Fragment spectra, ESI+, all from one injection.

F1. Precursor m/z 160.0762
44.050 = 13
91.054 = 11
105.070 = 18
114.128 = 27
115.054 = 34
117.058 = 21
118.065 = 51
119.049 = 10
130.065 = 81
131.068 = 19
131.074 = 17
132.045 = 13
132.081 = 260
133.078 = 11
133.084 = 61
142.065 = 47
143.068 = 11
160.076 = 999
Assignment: Composition C10H10NO+; not identified further. (p = 1.00). CE 50.
Fragment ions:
  m/z 160.076 precursor
  m/z 142.065 C10H8N+ (loss of H2O)
  m/z 132.081 C9H10N+ (loss of CO)
  m/z 132.045 C8H6NO+ (loss of C2H4)
  m/z 130.065 C9H8N+ (loss of CH2O)
  m/z 118.065 C8H8N+ (loss of C2H2O)
  m/z 115.054 C9H7+ (loss of CH3NO)
  m/z 105.070 C8H9+ (loss of C2HNO)
  m/z 91.054 C7H7+ (loss of C3H3NO)
  m/z 44.050 C2H6N+

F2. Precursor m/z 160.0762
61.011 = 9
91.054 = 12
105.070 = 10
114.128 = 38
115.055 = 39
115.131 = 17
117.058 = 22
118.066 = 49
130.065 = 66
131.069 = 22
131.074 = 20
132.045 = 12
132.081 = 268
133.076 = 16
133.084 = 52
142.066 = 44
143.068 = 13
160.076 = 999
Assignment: Composition C10H10NO+; not identified further. (p = 1.00). CE 50.
Fragment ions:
  m/z 160.076 precursor
  m/z 142.066 C10H8N+ (loss of H2O)
  m/z 132.081 C9H10N+ (loss of CO)
  m/z 132.045 C8H6NO+ (loss of C2H4)
  m/z 130.065 C9H8N+ (loss of CH2O)
  m/z 118.066 C8H8N+ (loss of C2H2O)
  m/z 115.055 C9H7+ (loss of CH3NO)
  m/z 91.054 C7H7+ (loss of C3H3NO)

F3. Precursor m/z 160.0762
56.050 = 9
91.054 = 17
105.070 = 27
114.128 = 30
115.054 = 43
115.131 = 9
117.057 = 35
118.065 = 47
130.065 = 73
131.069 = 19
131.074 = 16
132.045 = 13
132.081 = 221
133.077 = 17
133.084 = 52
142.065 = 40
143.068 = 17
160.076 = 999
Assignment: Composition C10H10NO+; not identified further. (p = 1.00). CE 50.
Fragment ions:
  m/z 160.076 precursor
  m/z 142.065 C10H8N+ (loss of H2O)
  m/z 132.081 C9H10N+ (loss of CO)
  m/z 132.045 C8H6NO+ (loss of C2H4)
  m/z 130.065 C9H8N+ (loss of CH2O)
  m/z 118.065 C8H8N+ (loss of C2H2O)
  m/z 117.057 C8H7N+•
  m/z 115.054 C9H7+ (loss of CH3NO)
  m/z 105.070 C8H9+ (loss of C2HNO)
  m/z 91.054 C7H7+ (loss of C3H3NO)

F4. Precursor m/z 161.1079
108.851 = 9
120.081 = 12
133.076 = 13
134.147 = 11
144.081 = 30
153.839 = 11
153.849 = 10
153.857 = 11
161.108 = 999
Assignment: Composition C10H13N2+; not identified further. (p = 0.90). CE 20.
Fragment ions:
  m/z 161.108 precursor
  m/z 144.081 C10H10N+ (loss of NH3)
  m/z 133.076 C8H9N2+ (loss of C2H4)
  m/z 120.081 C8H10N+ (loss of C2H3N)

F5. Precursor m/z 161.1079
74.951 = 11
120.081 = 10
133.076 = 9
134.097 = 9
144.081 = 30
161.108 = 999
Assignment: Composition C10H13N2+; not identified further. (p = 0.91). CE 20.
Fragment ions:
  m/z 161.108 precursor
  m/z 144.081 C10H10N+ (loss of NH3)
  m/z 134.097 C9H12N+ (loss of HCN)
  m/z 133.076 C8H9N2+ (loss of C2H4)
  m/z 120.081 C8H10N+ (loss of C2H3N)

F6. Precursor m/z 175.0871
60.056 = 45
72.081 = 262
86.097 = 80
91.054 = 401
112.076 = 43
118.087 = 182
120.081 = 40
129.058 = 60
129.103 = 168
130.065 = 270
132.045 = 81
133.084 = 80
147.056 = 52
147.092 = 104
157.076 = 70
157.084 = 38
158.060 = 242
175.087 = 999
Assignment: Tentative composition C10H11N2O+. (p = 0.59). CE 30.
Fragment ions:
  m/z 175.087 precursor
  m/z 158.060 C10H8NO+ (loss of NH3)
  m/z 157.076 C10H9N2+ (loss of H2O)
  m/z 147.092 C9H11N2+ (loss of CO)
  m/z 147.056 C8H7N2O+ (loss of C2H4)
  m/z 132.045 C8H6NO+ (loss of C2H5N)
  m/z 130.065 C9H8N+ (loss of CH3NO)
  m/z 129.058 C9H7N+•
  m/z 120.081 C8H10N+ (loss of C2HNO)
  m/z 91.054 C7H7+ (loss of C3H4N2O)

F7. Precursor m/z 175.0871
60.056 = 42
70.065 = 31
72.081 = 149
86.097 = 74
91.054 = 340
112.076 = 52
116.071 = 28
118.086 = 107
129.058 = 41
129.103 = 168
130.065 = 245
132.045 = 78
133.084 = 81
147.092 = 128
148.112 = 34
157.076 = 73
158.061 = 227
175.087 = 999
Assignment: Tentative composition C10H11N2O+. (p = 0.59). CE 30.
Fragment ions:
  m/z 175.087 precursor
  m/z 158.061 C10H8NO+ (loss of NH3)
  m/z 157.076 C10H9N2+ (loss of H2O)
  m/z 147.092 C9H11N2+ (loss of CO)
  m/z 132.045 C8H6NO+ (loss of C2H5N)
  m/z 130.065 C9H8N+ (loss of CH3NO)
  m/z 129.058 C9H7N+•
  m/z 91.054 C7H7+ (loss of C3H4N2O)
  m/z 70.065 C4H8N+

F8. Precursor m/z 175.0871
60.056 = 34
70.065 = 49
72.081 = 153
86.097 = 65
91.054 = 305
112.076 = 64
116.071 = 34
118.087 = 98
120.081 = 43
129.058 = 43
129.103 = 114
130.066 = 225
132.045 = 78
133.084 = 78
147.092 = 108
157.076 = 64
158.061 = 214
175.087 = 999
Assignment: Tentative composition C10H11N2O+. (p = 0.59). CE 30.
Fragment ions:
  m/z 175.087 precursor
  m/z 158.061 C10H8NO+ (loss of NH3)
  m/z 157.076 C10H9N2+ (loss of H2O)
  m/z 147.092 C9H11N2+ (loss of CO)
  m/z 132.045 C8H6NO+ (loss of C2H5N)
  m/z 130.066 C9H8N+ (loss of CH3NO)
  m/z 129.058 C9H7N+•
  m/z 120.081 C8H10N+ (loss of C2HNO)
  m/z 91.054 C7H7+ (loss of C3H4N2O)
  m/z 70.065 C4H8N+

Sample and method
Species: Bacteroides uniformis
Mass spectrometer: Thermo Orbitrap Exploris 480
This injection: material: culture supernatant; medium: tryptic soy broth; strain: strain A1; chromatography: Reversed phase; CORTECS UPLC T3 (50 x 2.1mm, 1.6um); condition: MECFS; sample source: Human gut bacteria
Study: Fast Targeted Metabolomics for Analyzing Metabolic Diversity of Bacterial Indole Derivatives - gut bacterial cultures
